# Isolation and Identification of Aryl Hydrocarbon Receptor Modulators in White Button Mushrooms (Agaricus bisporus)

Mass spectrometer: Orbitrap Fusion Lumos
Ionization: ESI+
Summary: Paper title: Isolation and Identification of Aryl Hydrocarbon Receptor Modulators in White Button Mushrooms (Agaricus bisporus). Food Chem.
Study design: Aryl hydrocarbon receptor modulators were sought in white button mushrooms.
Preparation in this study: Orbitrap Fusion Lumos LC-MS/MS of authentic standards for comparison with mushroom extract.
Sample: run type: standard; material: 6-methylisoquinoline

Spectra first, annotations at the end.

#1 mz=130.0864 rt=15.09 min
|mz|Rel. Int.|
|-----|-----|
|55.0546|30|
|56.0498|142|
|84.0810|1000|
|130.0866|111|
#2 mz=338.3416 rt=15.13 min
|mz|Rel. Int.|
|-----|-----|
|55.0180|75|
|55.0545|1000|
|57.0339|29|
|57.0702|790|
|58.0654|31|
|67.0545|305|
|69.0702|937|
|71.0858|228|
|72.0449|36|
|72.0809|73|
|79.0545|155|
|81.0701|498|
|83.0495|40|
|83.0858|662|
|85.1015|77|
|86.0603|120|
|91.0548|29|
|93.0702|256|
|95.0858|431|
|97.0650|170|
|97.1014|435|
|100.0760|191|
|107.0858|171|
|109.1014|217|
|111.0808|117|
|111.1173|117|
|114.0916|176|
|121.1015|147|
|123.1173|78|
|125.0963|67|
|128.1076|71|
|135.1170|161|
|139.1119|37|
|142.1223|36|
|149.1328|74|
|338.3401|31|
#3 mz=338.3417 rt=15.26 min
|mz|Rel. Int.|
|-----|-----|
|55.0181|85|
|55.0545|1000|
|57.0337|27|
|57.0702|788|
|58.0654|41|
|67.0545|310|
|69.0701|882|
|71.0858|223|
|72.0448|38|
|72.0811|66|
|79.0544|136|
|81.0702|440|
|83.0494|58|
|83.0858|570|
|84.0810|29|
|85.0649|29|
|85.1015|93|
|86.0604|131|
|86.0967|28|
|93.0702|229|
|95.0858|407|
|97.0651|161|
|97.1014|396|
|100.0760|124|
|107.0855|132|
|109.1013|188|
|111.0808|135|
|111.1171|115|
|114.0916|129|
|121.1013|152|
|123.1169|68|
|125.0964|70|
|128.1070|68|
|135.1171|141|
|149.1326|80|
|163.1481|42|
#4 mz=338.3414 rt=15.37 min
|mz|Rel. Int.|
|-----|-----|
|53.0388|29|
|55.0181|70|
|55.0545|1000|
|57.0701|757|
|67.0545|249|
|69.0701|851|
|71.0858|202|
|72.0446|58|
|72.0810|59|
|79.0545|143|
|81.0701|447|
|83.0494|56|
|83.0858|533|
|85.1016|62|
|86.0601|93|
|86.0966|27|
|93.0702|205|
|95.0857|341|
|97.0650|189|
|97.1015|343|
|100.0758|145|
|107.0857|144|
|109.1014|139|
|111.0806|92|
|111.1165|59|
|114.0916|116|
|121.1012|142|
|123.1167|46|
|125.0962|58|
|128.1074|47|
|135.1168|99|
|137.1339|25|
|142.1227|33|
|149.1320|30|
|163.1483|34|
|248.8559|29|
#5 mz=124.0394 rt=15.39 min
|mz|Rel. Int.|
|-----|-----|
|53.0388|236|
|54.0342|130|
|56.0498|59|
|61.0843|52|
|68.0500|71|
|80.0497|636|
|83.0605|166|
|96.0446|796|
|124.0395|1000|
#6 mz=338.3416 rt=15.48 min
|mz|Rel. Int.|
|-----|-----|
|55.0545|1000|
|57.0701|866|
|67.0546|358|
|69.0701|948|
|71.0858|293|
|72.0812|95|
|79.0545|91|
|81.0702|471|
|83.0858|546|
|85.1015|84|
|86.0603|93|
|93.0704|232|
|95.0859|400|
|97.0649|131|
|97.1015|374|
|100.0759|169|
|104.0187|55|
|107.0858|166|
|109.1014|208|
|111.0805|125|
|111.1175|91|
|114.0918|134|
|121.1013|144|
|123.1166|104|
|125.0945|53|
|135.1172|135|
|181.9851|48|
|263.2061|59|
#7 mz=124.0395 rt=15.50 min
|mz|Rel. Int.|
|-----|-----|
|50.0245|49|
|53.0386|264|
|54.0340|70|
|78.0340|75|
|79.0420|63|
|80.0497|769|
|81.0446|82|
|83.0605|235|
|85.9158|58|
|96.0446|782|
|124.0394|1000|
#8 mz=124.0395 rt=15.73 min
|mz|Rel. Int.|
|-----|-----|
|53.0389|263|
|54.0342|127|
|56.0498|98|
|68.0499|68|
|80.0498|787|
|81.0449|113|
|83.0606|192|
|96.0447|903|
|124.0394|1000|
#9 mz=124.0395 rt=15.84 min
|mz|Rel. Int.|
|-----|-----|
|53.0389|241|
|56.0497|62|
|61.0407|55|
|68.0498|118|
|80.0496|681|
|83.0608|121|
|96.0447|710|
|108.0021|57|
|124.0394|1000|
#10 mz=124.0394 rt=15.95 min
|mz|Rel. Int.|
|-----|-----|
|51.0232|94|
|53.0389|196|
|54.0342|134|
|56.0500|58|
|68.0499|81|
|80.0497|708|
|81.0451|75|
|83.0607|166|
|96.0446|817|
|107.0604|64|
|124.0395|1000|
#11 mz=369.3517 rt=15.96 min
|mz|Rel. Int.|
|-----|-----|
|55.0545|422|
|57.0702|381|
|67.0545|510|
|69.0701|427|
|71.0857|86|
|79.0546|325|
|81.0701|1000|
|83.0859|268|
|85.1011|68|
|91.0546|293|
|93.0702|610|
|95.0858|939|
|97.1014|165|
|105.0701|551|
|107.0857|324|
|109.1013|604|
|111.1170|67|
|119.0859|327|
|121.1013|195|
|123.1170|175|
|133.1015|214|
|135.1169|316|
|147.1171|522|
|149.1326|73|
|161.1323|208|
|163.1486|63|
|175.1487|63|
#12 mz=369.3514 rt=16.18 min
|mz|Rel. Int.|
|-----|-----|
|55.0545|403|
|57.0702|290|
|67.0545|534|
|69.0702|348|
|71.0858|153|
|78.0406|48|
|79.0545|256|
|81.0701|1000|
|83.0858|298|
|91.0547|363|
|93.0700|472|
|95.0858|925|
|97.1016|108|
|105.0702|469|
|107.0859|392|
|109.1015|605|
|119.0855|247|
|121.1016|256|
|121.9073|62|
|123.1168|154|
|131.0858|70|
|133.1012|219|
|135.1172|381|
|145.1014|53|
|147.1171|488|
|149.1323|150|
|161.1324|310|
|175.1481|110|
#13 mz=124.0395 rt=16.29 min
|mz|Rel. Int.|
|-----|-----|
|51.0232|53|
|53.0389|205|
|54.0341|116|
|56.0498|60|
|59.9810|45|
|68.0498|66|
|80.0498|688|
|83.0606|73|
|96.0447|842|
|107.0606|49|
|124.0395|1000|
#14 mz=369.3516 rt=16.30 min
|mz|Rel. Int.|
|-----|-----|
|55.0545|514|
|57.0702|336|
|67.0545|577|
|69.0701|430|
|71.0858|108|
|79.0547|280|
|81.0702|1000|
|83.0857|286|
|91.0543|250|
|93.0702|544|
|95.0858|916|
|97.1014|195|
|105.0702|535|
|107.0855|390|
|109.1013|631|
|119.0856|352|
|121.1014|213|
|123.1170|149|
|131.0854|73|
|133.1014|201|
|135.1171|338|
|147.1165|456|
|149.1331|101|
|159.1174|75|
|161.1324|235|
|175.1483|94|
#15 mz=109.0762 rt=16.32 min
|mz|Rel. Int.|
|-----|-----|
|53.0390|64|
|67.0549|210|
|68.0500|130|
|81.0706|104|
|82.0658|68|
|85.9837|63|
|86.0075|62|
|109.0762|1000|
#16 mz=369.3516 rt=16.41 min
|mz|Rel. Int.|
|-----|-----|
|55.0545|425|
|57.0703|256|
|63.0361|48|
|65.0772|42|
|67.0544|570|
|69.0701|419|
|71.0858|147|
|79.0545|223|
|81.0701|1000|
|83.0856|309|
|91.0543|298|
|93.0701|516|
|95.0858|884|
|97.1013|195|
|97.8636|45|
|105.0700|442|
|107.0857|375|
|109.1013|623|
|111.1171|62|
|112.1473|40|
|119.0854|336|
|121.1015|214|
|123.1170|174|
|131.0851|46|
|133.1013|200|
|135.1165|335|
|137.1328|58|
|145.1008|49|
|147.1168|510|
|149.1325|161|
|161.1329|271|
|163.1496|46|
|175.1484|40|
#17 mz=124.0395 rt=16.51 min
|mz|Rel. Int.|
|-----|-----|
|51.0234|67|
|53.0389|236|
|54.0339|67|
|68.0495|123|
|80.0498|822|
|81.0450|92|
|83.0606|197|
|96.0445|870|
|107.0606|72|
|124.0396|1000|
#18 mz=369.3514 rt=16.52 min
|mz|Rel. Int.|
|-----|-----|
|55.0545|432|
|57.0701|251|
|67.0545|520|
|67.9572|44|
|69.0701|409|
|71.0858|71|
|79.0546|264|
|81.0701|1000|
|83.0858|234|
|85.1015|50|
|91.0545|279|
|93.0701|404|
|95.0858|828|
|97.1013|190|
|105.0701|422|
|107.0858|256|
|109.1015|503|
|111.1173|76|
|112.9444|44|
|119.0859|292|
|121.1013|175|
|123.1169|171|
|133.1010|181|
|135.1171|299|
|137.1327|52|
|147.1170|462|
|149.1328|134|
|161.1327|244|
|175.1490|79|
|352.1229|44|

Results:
1 (130.0864): Likely formula C6H11NO2 ([M+H]+, ion C6H12NO2+). Class: Carboxylic acids and derivatives.
Structure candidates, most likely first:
- Pipecolic acid, O=C(O)C1CCCCN1 as [M+H]+: 0.36
- 2-(aziridin-1-yl)butanoic acid, CCC(C(=O)O)N1CC1 as [M+H]+: 0.04
- 2-amino-6-hydroxyhexanoic acid, NC(CCCCO)C(=O)O as [M+H-H2O]+: 0.03
- none of these: 0.57
2 (338.3416): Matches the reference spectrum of FA 22:1 amide: C22H43NO, ion [M+H]+. Class: fatty acid amide.
3 (338.3417): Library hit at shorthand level: FA 22:1 amide | C22H43NO | [M+H]+. Double-bond position and branching are not determined. Belongs to fatty acid amide.
4 (338.3414): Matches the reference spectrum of FA 22:1 amide: C22H43NO, ion [M+H]+. The chain is known only by its carbons and double bonds. Compound class: fatty acid amide.
5 (124.0394): Ion formula C6H6NO2+; adduct and structure open. Class: Pyridines and derivatives.
6 (338.3416): Fragment formulas: 69.0701 C5H9+, 57.0701 C4H9+, 55.0545 C4H7+. C22H43NO, seen as [M+H]+: FA 22:1 amide. (fatty acid amide)
7 (124.0395): Neutral losses: CO (carbon monoxide) to 96.0446, CO2 (carbon dioxide) to 80.0497. C6H5NO2, seen as [M+H]+. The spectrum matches nicotinic acid, n1cccc(C(=O)O)c1 (MSI level 2). The spectrum does not separate it from Isonicotinic acid (O=C(O)c1ccncc1). Belongs to Organoheterocyclic compounds / Pyridines and derivatives.
8 (124.0395): Ion formula C6H6NO2+; adduct and structure open. Class: Pyridines and derivatives.
9 (124.0395): Ion formula C6H6NO2+; adduct and structure open. Class: Pyridines and derivatives.
10 (124.0394): Ion formula C6H6NO2+; adduct and structure open. Class: Pyridines and derivatives.
11 (369.3517): Ion formula C27H45+; adduct and structure open. Class: Steroids and steroid derivatives.
12 (369.3514): Peaks explained: 109.1015 C8H13+, 95.0858 C7H11+, 81.0701 C6H9+, 67.0545 C5H7+. Ion formula C27H45+; adduct and structure open. Class: Steroids and steroid derivatives.
13 (124.0395): Peaks explained: 96.0447 C5H6NO+, 80.0498 C5H6N+. Ion formula C6H6NO2+; adduct and structure open. Class: Pyridines and derivatives.
14 (369.3516): Fragments: 109.1013 C8H13+, 95.0858 C7H11+, 81.0702 C6H9+, 67.0545 C5H7+. Ion formula C27H45+; adduct and structure open. Class: Steroids and steroid derivatives.
15 (109.0762): Fragment formulas: 82.0658 C5H8N+, 68.0500 C4H6N+, 67.0549 C5H7+, 53.0390 C4H5+. Ion formula C6H9N2+; adduct and structure open. Class: Diazines.
16 (369.3516): Peaks explained: 147.1168 C11H15+, 109.1013 C8H13+, 95.0858 C7H11+, 93.0701 C7H9+, 81.0701 C6H9+, 67.0544 C5H7+. Ion formula C27H45+; adduct and structure open. Class: Steroids and steroid derivatives.
17 (124.0395): Ion formula C6H6NO2+; adduct and structure open. Class: Pyridines and derivatives.
18 (369.3514): Fragment formulas: 95.0858 C7H11+, 81.0701 C6H9+, 67.0545 C5H7+. Ion formula C27H45+; adduct and structure open. Class: Steroids and steroid derivatives.
